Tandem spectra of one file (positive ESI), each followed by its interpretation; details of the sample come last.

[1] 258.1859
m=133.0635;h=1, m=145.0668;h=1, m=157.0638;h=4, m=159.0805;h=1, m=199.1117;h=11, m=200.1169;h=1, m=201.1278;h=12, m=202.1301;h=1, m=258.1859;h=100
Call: Dextrorphan, C17H23NO, [M+H]+, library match (level 2). SMILES c1cc2c(cc1O)C13CCCCC1C(C2)N(C)CC3. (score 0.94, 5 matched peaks). Eluted at 154 s.
Peak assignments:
258.1859 = C17H24NO+ precursor
201.1278 = C14H17O+ (loss of C3H7N)
199.1117 = C14H15O+ (loss of C3H9N)
157.0638 = C11H9O+ (loss of C6H15N)
133.0635 = C9H9O+ (loss of C8H15N)

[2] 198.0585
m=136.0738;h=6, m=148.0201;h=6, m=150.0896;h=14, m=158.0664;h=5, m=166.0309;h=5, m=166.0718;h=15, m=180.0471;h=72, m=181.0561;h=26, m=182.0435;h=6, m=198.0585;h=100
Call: Best ion formula, uncertain: C9H12NO2S+. Eluted at 165 s.
Peak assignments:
198.0585 = C9H12NO2S+ precursor
180.0471 = C9H10NOS+ (loss of H2O)
166.0309 = C8H8NOS+ (loss of CH4O)
150.0896 = C9H12NO+ (loss of OS)
148.0201 = C8H6NS+ (loss of CH6O2)
136.0738 = C8H10NO+ (loss of CH2OS)

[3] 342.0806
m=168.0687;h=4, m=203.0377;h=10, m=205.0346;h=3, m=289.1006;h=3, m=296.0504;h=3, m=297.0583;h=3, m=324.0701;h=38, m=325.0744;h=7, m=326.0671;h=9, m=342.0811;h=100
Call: alpha-Hydroxymidazolam, C18H13ClFN3O, [M+H]+, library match (level 2). SMILES c1cc2c(cc1Cl)C(c1ccccc1F)=NCc1cnc(CO)n1-2. Eluted at 180 s.
Peak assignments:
342.0811 = C18H14ClFN3O+ precursor
324.0701 = C18H12ClFN3+ (loss of H2O)
297.0583 = C17H11ClFN2+ (loss of CH3NO)

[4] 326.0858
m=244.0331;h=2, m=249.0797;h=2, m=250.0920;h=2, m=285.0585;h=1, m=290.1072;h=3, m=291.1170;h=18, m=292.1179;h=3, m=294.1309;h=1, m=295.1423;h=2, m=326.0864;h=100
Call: [M+H]+, C18H13ClFN3, c12cnc(C)n1-c1ccc(Cl)cc1C(c1ccccc1F)=NC2, Midazolam [level 2]. Eluted at 182 s.
Peak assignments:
326.0864 = C18H14ClFN3+ precursor
290.1072 = C18H13FN3+ (loss of HCl)
285.0585 = C16H11ClFN2+ (loss of C2H3N)
249.0797 = C16H10FN2+ (loss of C2H4ClN)
244.0331 = C14H8ClFN+ (loss of C4H6N2)

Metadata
Source: Homo sapiens
Mass spectrometer: maXis
Study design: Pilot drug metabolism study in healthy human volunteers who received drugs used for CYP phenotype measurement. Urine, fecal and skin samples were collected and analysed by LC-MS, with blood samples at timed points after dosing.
This injection: run type: standard
Dataset: DrugMetabolism
Tags: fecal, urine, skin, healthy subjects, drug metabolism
